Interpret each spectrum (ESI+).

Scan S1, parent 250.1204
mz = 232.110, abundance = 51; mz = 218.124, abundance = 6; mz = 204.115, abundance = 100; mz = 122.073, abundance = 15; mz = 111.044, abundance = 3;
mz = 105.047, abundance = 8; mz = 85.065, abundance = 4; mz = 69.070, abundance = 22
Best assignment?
Ion C11H21ClNO3+, likely [M+H]+ of C11H20ClNO3; structure open. Eluted at 297 s.
Peaks: 69.070 C5H9+; 105.047 C5H10Cl+; 122.073 C5H13ClN+; 204.115 C10H19ClNO+ (loss of CH2O2); 232.110 C11H19ClNO2+ (loss of H2O)
Chance of each structure for C11H20ClNO3 [M+H]+: O=C(O)CCCCC(=O)NCCCCCCl (in silico) 0.21; none of these 0.79

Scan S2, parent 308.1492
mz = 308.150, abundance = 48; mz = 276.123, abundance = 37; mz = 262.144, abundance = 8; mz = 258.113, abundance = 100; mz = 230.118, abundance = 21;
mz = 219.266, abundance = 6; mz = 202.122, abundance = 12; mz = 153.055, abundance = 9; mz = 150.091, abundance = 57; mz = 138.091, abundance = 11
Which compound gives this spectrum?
Ion C16H22NO5+, likely [M+H]+ of C16H21NO5; structure open. Eluted at 301 s.
Peaks: 138.091 C8H12NO+; 150.091 C9H12NO+; 153.055 C8H9O3+; 202.122 C13H16NO+; 230.118 C14H16NO2+ (loss of C2H6O3); 258.113 C15H16NO3+ (loss of CH6O2); 262.144 C15H20NO3+ (loss of CH2O2); 276.123 C15H18NO4+ (loss of CH4O); 308.150 precursor

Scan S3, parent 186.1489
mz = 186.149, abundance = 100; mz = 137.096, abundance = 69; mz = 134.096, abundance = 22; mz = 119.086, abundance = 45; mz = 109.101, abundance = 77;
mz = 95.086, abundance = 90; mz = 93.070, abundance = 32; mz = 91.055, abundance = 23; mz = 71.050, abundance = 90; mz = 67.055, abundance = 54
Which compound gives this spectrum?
Ion C10H20NO2+, likely [M+H]+ of C10H19NO2; structure open. Eluted at 302 s.
Peaks: 67.055 C5H7+; 71.050 C4H7O+; 91.055 C7H7+ (loss of C3H13NO2); 93.070 C7H9+ (loss of C3H11NO2); 95.086 C7H11+ (loss of C3H9NO2); 109.101 C8H13+ (loss of C2H7NO2); 119.086 C9H11+ (loss of CH9NO2); 134.096 C9H12N+ (loss of CH8O2); 137.096 C9H13O+ (loss of CH7NO); 186.149 precursor

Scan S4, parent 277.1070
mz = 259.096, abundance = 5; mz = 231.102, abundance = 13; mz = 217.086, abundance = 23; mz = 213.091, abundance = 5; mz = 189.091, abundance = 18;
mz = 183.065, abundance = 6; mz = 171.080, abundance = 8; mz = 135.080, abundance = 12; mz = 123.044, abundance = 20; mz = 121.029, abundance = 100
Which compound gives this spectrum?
Ion C15H17O5+, likely [M+H]+ of C15H16O5; structure open. Eluted at 308 s.
Peaks: 121.029 C7H5O2+; 123.044 C7H7O2+; 135.080 C9H11O+; 171.080 C12H11O+; 183.065 C9H11O4+ (loss of C6H6O); 189.091 C12H13O2+ (loss of C3H4O3); 213.091 C14H13O2+ (loss of CH2O2 + H2O); 217.086 C13H13O3+ (loss of C2H4O2); 231.102 C14H15O3+ (loss of CH2O2)

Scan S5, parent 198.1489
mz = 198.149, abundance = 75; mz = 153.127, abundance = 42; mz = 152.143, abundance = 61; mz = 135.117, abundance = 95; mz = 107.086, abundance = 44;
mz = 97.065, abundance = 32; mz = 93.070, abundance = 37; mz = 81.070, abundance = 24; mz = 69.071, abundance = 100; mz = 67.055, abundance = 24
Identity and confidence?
The ion is C11H20NO2+. Eluted at 310 s.
Peaks: 67.055 C5H7+; 69.071 C5H9+; 81.070 C6H9+; 93.070 C7H9+; 97.065 C6H9O+; 107.086 C8H11+ (loss of C3H9NO2); 135.117 C10H15+ (loss of CH5NO2); 152.143 C10H18N+ (loss of CH2O2); 153.127 C10H17O+ (loss of CH3NO); 198.149 precursor

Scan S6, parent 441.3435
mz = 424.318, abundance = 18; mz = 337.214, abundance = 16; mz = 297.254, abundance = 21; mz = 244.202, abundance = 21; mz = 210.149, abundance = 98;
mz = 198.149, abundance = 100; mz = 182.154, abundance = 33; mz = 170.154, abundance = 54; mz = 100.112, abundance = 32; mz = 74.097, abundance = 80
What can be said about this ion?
Ion C23H45N4O4+, likely [M+H]+ of C23H44N4O4; structure open. Eluted at 314 s.
Peaks: 74.097 C4H12N+; 100.112 C6H14N+; 170.154 C10H20NO+; 182.154 C11H20NO+; 198.149 C11H20NO2+; 210.149 C12H20NO2+; 244.202 C12H26N3O2+; 297.254 C17H33N2O2+; 424.318 C23H42N3O4+ (loss of NH3)

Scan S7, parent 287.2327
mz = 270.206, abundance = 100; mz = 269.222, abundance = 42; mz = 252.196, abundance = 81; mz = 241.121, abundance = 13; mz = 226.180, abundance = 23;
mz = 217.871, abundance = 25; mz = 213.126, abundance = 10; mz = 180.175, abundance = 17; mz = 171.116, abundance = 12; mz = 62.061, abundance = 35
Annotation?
Ion C15H31N2O3+, likely [M+H]+ of C15H30N2O3; structure open. Eluted at 323 s.
Peaks: 62.061 C2H8NO+; 180.175 C12H22N+; 252.196 C15H26NO2+ (loss of H2O + NH3); 269.222 C15H29N2O2+ (loss of H2O); 270.206 C15H28NO3+ (loss of NH3)
Chance of each structure for C15H30N2O3 [M+H]+: NC(=O)CCCCCCCCCCCC(=O)NCCO (in silico) 0.13; none of these 0.87

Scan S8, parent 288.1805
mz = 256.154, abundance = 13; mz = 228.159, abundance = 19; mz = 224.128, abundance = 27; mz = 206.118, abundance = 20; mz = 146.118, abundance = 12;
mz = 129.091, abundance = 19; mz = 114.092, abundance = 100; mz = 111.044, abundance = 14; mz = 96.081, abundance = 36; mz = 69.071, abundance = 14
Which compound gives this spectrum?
Ion C14H26NO5+, likely [M+H]+ of C14H25NO5; structure open. Eluted at 326 s.
Peaks: 69.071 C5H9+; 96.081 C6H10N+; 111.044 C6H7O2+; 114.092 C6H12NO+; 129.091 C7H13O2+; 146.118 C7H16NO2+; 206.118 C12H16NO2+ (loss of C2H10O3); 224.128 C12H18NO3+ (loss of C2H8O2); 228.159 C12H22NO3+ (loss of C2H4O2); 256.154 C13H22NO4+ (loss of CH4O)
Chance of each structure for C14H25NO5 [M+H]+: COC(=O)CCCCCNC(=O)CCCCCC(=O)O (in silico) 0.10; COC(=O)CCCCCNC(=O)CCCCC(=O)OC (in silico) 0.05; none of these 0.85

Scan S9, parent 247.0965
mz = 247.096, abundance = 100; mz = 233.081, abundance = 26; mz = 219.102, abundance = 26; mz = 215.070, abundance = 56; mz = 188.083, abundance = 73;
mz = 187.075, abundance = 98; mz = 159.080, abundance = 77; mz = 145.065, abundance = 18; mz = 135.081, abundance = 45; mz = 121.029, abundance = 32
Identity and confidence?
The ion is C14H15O4+. May be an in-source fragment. Eluted at 326 s.
Peaks: 121.029 C7H5O2+; 135.081 C9H11O+; 145.065 C10H9O+; 159.080 C11H11O+ (loss of C3H4O3); 187.075 C12H11O2+ (loss of C2H4O2); 188.083 C12H12O2+•; 215.070 C13H11O3+ (loss of CH4O); 219.102 C13H15O3+ (loss of CO); 233.081 C13H13O4+ (loss of CH2); 247.096 precursor

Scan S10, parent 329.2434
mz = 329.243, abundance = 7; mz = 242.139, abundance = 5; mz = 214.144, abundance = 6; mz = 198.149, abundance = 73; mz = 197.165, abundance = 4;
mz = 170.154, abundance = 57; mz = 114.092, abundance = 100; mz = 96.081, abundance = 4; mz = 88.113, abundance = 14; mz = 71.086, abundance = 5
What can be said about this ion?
Ion C17H33N2O4+, likely [M+H]+ of C17H32N2O4; structure open. Likely class: Fatty Acyls. Eluted at 327 s.
Peaks: 71.086 C5H11+; 88.113 C5H14N+; 96.081 C6H10N+; 114.092 C6H12NO+; 170.154 C10H20NO+; 198.149 C11H20NO2+; 214.144 C11H20NO3+; 242.139 C12H20NO4+ (loss of C5H13N); 329.243 precursor
Chance of each structure for C17H32N2O4 [M+H]+: CCCCCNC(=O)CCCCC(=O)NCCCCCC(=O)O (in silico) 0.21; none of these 0.79

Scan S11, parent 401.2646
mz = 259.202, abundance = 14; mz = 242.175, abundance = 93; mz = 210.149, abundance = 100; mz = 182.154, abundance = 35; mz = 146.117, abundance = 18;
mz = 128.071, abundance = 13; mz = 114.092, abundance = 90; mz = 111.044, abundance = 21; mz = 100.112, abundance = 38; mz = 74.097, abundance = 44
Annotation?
Ion C20H37N2O6+, likely [M+H]+ of C20H36N2O6; structure open. Likely class: Fatty Acyls. Eluted at 344 s.
Peaks: 74.097 C4H12N+; 100.112 C6H14N+; 111.044 C6H7O2+; 114.092 C6H12NO+; 128.071 C6H10NO2+; 146.117 C7H16NO2+; 182.154 C11H20NO+; 210.149 C12H20NO2+; 242.175 C13H24NO3+; 259.202 C13H27N2O3+
Chance of each structure for C20H36N2O6 [M+H]+: COC(=O)CCCCC(=O)NCCCCCCNC(=O)CCCCC(=O)OC 0.24; O=C(O)CCCCCC(=O)NCCCCCCNC(=O)CCCCCC(=O)O 0.03; none of these 0.73

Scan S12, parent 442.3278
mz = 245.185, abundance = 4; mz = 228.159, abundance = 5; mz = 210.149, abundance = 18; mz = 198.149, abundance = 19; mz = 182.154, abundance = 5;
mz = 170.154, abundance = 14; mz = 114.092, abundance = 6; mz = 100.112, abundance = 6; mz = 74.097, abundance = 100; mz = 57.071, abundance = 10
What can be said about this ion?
Ion C23H44N3O5+, likely [M+H]+ of C23H43N3O5; structure open. Eluted at 349 s.
Peaks: 57.071 C4H9+; 74.097 C4H12N+; 100.112 C6H14N+; 114.092 C6H12NO+; 170.154 C10H20NO+; 182.154 C11H20NO+; 198.149 C11H20NO2+; 210.149 C12H20NO2+

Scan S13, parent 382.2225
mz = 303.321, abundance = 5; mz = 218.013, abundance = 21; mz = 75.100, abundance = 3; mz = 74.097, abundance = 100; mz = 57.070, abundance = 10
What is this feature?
The ion is C20H32NO6+. Eluted at 353 s.
Peaks: 57.070 C4H9+; 74.097 C4H12N+

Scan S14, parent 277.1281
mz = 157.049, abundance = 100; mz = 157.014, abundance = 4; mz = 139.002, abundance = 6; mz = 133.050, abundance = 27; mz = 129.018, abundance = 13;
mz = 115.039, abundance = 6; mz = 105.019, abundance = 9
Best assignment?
[M+H]+, C12H20O7, CCOC(=O)CC(O)(CC(=O)OCC)C(=O)OCC, Triethyl citrate [level 2]. Eluted at 359 s.
Peaks: 105.019 C3H5O4+; 115.039 C5H7O3+; 129.018 C5H5O4+; 133.050 C5H9O4+; 157.049 C7H9O4+

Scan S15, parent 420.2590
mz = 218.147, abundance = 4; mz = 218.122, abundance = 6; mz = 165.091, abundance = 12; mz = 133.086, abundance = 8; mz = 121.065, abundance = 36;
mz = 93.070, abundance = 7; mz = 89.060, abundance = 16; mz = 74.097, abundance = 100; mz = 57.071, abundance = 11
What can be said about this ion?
The ion is C20H38NO8+. Likely class: Phenol ethers. Eluted at 360 s.
Peaks: 57.071 C4H9+; 89.060 C4H9O2+; 93.070 C7H9+; 121.065 C8H9O+; 133.086 C6H13O3+; 165.091 C10H13O2+

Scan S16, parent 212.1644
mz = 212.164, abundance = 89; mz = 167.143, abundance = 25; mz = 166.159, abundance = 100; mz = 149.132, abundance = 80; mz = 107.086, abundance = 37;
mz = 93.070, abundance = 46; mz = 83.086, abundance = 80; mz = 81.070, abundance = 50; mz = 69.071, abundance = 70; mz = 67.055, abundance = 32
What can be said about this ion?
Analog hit: Dodecanedioic acid | O=C(O)CCCCCCCCCCC(=O)O | [M+H-H2O]+ | delta -0.9840 | +HN -O. 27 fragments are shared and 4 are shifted. That gives C12H22NO2+. Likely change: O replaced by NH (such as acid to amide). The formula is firmer than the structure. Eluted at 361 s.
Peaks: 67.055 C5H7+; 69.071 C5H9+; 81.070 C6H9+; 83.086 C6H11+; 93.070 C7H9+; 107.086 C8H11+; 149.132 C11H17+ (loss of CH5NO2); 166.159 C11H20N+ (loss of CH2O2); 167.143 C11H19O+ (loss of CH3NO); 212.164 precursor

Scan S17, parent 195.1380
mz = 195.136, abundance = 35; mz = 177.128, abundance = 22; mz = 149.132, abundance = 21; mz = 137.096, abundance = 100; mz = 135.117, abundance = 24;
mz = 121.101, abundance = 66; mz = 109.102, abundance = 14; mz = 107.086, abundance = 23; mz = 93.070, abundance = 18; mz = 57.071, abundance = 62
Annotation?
The ion is C12H19O2+. Eluted at 361 s.
Peaks: 57.071 C4H9+; 93.070 C7H9+; 107.086 C8H11+ (loss of C4H8O2); 109.102 C8H13+ (loss of C4H6O2); 121.101 C9H13+ (loss of C3H6O2); 135.117 C10H15+ (loss of C2H4O2); 137.096 C9H13O+ (loss of C3H6O); 149.132 C11H17+ (loss of CH2O2); 177.128 C12H17O+ (loss of H2O)

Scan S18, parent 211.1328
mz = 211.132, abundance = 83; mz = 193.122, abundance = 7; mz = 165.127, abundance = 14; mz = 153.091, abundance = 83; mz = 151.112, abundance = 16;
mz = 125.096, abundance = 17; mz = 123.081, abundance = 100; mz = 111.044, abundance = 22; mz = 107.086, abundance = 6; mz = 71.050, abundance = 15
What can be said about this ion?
The ion is C12H19O3+. Eluted at 362 s.
Peaks: 71.050 C4H7O+; 107.086 C8H11+; 111.044 C6H7O2+; 123.081 C8H11O+ (loss of C4H8O2); 125.096 C8H13O+ (loss of C4H6O2); 151.112 C10H15O+ (loss of C2H4O2); 153.091 C9H13O2+ (loss of C3H6O); 165.127 C11H17O+ (loss of CH2O2); 193.122 C12H17O2+ (loss of H2O); 211.132 precursor

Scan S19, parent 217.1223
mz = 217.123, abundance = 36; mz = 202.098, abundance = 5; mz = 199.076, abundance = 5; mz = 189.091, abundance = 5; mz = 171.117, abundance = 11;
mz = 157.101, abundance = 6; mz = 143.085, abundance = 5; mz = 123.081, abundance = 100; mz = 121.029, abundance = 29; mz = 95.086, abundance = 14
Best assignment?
The ion is C14H17O2+. Eluted at 364 s.
Peaks: 95.086 C7H11+; 121.029 C7H5O2+ (loss of C7H12); 123.081 C8H11O+ (loss of C6H6O); 143.085 C11H11+ (loss of C3H6O2); 157.101 C12H13+ (loss of C2H4O2); 171.117 C13H15+ (loss of CH2O2); 189.091 C12H13O2+ (loss of C2H4); 217.123 precursor

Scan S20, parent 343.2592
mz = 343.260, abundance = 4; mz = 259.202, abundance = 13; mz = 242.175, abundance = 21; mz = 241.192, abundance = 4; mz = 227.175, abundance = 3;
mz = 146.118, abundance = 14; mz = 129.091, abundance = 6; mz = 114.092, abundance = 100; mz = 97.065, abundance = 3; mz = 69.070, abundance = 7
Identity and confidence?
Ion C18H35N2O4+, likely [M+H]+ of C18H34N2O4; structure open. Likely class: Fatty Acyls. Eluted at 370 s.
Peaks: 69.070 C5H9+; 114.092 C6H12NO+; 129.091 C7H13O2+; 146.118 C7H16NO2+; 242.175 C13H24NO3+; 259.202 C13H27N2O3+ (loss of C5H8O); 343.260 precursor

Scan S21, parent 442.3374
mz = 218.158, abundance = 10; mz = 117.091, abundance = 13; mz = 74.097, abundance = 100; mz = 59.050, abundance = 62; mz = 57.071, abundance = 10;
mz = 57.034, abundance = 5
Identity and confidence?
The ion is C21H48NO8+. Likely class: Organooxygen compounds. Eluted at 372 s.
Peaks: 57.034 C3H5O+; 57.071 C4H9+; 59.050 C3H7O+; 117.091 C6H13O2+

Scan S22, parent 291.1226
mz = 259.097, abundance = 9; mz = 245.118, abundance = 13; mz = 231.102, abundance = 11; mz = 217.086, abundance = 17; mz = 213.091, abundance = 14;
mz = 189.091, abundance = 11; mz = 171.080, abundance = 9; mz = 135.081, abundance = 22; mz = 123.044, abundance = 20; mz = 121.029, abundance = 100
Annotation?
Ion C16H19O5+, likely [M+H]+ of C16H18O5; structure open. Eluted at 373 s.
Peaks: 121.029 C7H5O2+; 123.044 C7H7O2+; 135.081 C9H11O+; 171.080 C12H11O+; 189.091 C12H13O2+; 213.091 C14H13O2+ (loss of C2H6O3); 217.086 C13H13O3+ (loss of C3H6O2); 231.102 C14H15O3+ (loss of C2H4O2); 245.118 C15H17O3+ (loss of CH2O2); 259.097 C15H15O4+ (loss of CH4O)

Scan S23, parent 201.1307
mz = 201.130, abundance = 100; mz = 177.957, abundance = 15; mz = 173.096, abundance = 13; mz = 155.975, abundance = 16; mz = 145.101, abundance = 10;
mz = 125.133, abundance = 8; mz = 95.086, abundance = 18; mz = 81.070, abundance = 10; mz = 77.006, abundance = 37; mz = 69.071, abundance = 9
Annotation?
The ion is C11H21OS+. Eluted at 376 s.
Peaks: 69.071 C5H9+; 77.006 C2H5OS+; 81.070 C6H9+; 95.086 C7H11+; 125.133 C9H17+ (loss of C2H4OS); 201.130 precursor

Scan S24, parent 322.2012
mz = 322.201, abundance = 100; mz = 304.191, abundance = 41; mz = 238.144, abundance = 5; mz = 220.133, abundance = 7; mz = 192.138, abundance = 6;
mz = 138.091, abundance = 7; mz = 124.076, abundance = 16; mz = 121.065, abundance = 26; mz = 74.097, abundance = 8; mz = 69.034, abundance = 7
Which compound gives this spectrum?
The ion is C18H28NO4+. Eluted at 376 s.
Peaks: 69.034 C4H5O+; 74.097 C4H12N+; 121.065 C8H9O+; 124.076 C7H10NO+; 138.091 C8H12NO+; 192.138 C12H18NO+; 220.133 C13H18NO2+; 238.144 C13H20NO3+ (loss of C5H8O); 304.191 C18H26NO3+ (loss of H2O); 322.201 precursor

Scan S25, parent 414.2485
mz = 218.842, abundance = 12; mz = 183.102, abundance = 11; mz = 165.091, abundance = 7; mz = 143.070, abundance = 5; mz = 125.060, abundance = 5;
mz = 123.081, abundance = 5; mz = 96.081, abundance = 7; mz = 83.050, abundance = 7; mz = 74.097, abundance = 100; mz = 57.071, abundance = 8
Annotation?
The ion is C21H36NO7+. Eluted at 377 s.
Peaks: 57.071 C4H9+; 74.097 C4H12N+; 83.050 C5H7O+; 96.081 C6H10N+; 123.081 C8H11O+; 125.060 C7H9O2+; 143.070 C7H11O3+; 165.091 C10H13O2+; 183.102 C10H15O3+

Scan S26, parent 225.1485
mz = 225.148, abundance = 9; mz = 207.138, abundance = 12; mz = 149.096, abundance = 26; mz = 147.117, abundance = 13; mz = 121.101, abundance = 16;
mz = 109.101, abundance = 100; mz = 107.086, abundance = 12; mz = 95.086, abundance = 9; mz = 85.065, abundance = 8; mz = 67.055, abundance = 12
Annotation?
Ion C13H21O3+, likely [M+H]+ of C13H20O3; structure open. Eluted at 380 s.
Peaks: 67.055 C5H7+; 85.065 C5H9O+; 95.086 C7H11+; 107.086 C8H11+; 109.101 C8H13+; 121.101 C9H13+; 147.117 C11H15+ (loss of C2H6O3); 149.096 C10H13O+ (loss of C3H8O2); 207.138 C13H19O2+ (loss of H2O); 225.148 precursor

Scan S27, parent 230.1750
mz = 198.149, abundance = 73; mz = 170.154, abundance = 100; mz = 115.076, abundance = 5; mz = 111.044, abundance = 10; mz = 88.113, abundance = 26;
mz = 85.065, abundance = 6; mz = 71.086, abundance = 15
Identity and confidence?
Ion C12H24NO3+, likely [M+H]+ of C12H23NO3; structure open. Eluted at 382 s.
Peaks: 71.086 C5H11+; 85.065 C5H9O+; 88.113 C5H14N+; 111.044 C6H7O2+; 115.076 C6H11O2+; 170.154 C10H20NO+ (loss of C2H4O2); 198.149 C11H20NO2+ (loss of CH4O)

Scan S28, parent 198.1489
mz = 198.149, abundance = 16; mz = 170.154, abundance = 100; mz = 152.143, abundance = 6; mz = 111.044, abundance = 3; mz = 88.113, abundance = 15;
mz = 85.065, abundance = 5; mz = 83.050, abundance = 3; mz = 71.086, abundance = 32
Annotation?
The ion is C11H20NO2+. May be an in-source fragment. Eluted at 383 s.
Peaks: 71.086 C5H11+; 85.065 C5H9O+; 88.113 C5H14N+; 152.143 C10H18N+ (loss of CH2O2); 170.154 C10H20NO+ (loss of CO); 198.149 precursor

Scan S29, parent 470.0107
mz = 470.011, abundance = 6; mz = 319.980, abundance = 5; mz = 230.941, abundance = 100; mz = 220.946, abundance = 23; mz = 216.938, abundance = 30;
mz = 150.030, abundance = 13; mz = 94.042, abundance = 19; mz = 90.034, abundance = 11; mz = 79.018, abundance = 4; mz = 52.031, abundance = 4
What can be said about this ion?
[M]+, C19H13IN5O2, O=[N+]([O-])c1ccc(-[n+]2nc(-c3ccccc3)nn2-c2ccc(I)cc2)cc1, Iodonitrotetrazolium [level 2]. Eluted at 390 s.

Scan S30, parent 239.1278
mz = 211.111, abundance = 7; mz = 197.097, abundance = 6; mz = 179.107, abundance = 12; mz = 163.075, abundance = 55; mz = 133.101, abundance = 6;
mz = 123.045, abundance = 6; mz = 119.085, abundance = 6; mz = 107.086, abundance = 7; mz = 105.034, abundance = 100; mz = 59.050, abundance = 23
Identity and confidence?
Ion C13H19O4+, likely [M+H]+ of C13H18O4; structure open. Eluted at 393 s.
Peaks: 59.050 C3H7O+; 105.034 C7H5O+; 107.086 C8H11+; 119.085 C9H11+; 123.045 C7H7O2+; 133.101 C10H13+; 163.075 C10H11O2+ (loss of C3H8O2); 179.107 C11H15O2+ (loss of C2H4O2)
Chance of each structure for C13H18O4 [M+H]+: 2-[2-(2-methoxyethoxy)ethoxy]-1-phenylethanone, COCCOCCOCC(=O)c1ccccc1 0.14; 1-(2-hydroxypropoxy)propan-2-yl benzoate, CC(O)COCC(C)OC(=O)c1ccccc1 0.09; none of these 0.77

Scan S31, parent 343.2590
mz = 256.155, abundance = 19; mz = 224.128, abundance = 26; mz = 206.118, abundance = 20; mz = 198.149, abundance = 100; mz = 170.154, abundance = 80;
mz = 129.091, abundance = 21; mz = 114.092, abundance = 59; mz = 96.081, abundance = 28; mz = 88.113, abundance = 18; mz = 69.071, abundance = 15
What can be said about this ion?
Ion C18H35N2O4+, likely [M+H]+ of C18H34N2O4; structure open. Eluted at 399 s.
Peaks: 69.071 C5H9+; 88.113 C5H14N+; 96.081 C6H10N+; 114.092 C6H12NO+; 129.091 C7H13O2+; 170.154 C10H20NO+; 198.149 C11H20NO2+; 256.155 C13H22NO4+ (loss of C5H13N)
Chance of each structure for C18H34N2O4 [M+H]+: CCCCCNC(=O)CCCCC(=O)NCCCCCC(=O)OC (in silico) 0.18; none of these 0.82

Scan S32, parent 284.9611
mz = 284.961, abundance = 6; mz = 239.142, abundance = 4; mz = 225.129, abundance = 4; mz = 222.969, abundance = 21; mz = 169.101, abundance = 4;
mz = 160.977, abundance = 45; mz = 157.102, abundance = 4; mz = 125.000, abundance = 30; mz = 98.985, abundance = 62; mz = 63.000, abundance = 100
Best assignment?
C6H12Cl3O4P, seen as [M+H]+. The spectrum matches Tris(2-chloroethyl) phosphate, O(CCCl)P(=O)(OCCCl)OCCCl (MSI level 2). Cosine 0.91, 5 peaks. Eluted at 402 s.

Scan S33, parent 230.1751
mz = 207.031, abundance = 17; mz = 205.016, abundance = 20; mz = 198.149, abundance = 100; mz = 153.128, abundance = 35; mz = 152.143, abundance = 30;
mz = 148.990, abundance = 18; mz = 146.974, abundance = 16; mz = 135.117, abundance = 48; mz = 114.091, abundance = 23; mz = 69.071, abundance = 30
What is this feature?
The ion is C12H24NO3+. Eluted at 405 s.
Peaks: 69.071 C5H9+; 114.091 C6H12NO+; 135.117 C10H15+ (loss of C2H9NO3); 152.143 C10H18N+ (loss of C2H6O3); 153.128 C10H17O+ (loss of C2H7NO2); 198.149 C11H20NO2+ (loss of CH4O)

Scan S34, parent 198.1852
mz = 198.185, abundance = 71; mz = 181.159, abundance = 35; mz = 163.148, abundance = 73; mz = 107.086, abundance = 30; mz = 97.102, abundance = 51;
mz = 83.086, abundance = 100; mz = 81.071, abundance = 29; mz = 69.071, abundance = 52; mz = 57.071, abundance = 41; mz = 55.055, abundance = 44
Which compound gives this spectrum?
The ion is C12H24NO+. Eluted at 407 s.
Peaks: 55.055 C4H7+; 57.071 C4H9+; 69.071 C5H9+; 81.071 C6H9+; 83.086 C6H11+; 97.102 C7H13+; 107.086 C8H11+ (loss of C4H13NO); 163.148 C12H19+ (loss of H2O + NH3); 181.159 C12H21O+ (loss of NH3); 198.185 precursor

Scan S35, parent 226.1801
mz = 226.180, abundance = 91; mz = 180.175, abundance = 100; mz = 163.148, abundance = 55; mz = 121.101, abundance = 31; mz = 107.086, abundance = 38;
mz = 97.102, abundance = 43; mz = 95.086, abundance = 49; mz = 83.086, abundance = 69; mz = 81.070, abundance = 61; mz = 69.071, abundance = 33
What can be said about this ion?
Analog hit: FA 13:1;O2 | [M+H-H2O]+ | delta -0.9840 | +HN -O. 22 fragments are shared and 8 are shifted. Ion formula C13H24NO2+. Reads as O replaced by NH (such as acid to amide). Treat the relationship as a lead only. Eluted at 408 s.
Peaks: 69.071 C5H9+; 81.070 C6H9+; 83.086 C6H11+; 95.086 C7H11+; 97.102 C7H13+; 107.086 C8H11+; 121.101 C9H13+; 163.148 C12H19+ (loss of CH5NO2); 180.175 C12H22N+ (loss of CH2O2); 226.180 precursor

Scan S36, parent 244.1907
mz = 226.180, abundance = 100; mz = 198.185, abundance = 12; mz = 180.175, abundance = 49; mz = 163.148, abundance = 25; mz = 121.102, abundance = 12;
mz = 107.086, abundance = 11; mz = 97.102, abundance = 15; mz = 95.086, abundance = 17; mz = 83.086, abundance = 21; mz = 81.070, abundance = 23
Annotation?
Ion C13H26NO3+, likely [M+H]+ of C13H25NO3; structure open. Eluted at 408 s.
Peaks: 81.070 C6H9+; 83.086 C6H11+; 95.086 C7H11+; 97.102 C7H13+; 107.086 C8H11+; 121.102 C9H13+; 163.148 C12H19+ (loss of CH7NO3); 180.175 C12H22N+ (loss of CH2O2 + H2O); 198.185 C12H24NO+ (loss of CH2O2); 226.180 C13H24NO2+ (loss of H2O)
Chance of each structure for C13H25NO3 [M+H]+: 13-amino-13-oxotridecanoic acid, NC(=O)CCCCCCCCCCCC(=O)O (in silico) 0.21; none of these 0.79

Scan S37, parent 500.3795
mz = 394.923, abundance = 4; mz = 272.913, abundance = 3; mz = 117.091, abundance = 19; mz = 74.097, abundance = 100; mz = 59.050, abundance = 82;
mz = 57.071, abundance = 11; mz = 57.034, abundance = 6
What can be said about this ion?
The ion is C24H54NO9+. Eluted at 415 s.
Peaks: 57.034 C3H5O+; 57.071 C4H9+; 59.050 C3H7O+; 117.091 C6H13O2+

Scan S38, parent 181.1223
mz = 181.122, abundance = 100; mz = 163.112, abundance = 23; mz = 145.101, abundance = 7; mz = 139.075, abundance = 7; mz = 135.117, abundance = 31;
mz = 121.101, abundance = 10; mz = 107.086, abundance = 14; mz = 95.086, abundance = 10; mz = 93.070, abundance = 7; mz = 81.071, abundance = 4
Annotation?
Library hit: Dihydroactinidiolide; C11H16O2; [M+H]+; CC1(C)CCCC2(C)OC(=O)C=C12. Eluted at 423 s.
Peaks: 81.071 C6H9+; 93.070 C7H9+ (loss of C4H8O2); 95.086 C7H11+ (loss of C4H6O2); 107.086 C8H11+ (loss of C3H6O2); 121.101 C9H13+ (loss of C2H4O2); 135.117 C10H15+ (loss of CH2O2); 139.075 C8H11O2+ (loss of C3H6); 145.101 C11H13+ (loss of 2 H2O); 163.112 C11H15O+ (loss of H2O); 181.122 precursor

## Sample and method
Source given for the study: environmental samples
Acquired on: Q Exactive
Study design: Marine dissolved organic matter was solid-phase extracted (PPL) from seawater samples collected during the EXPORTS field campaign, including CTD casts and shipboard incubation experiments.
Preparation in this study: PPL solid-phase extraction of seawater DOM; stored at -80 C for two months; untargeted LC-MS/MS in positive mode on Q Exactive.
Sample metadata: setting: shipboard incubation experiment; material: seawater dissolved organic matter (PPL extract); method: LC-MS/MS positive mode, Q Exactive
Study: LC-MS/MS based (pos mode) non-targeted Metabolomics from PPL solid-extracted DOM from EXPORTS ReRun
Keywords: dom, EXPORTS, Marine Metabolomics
MassIVE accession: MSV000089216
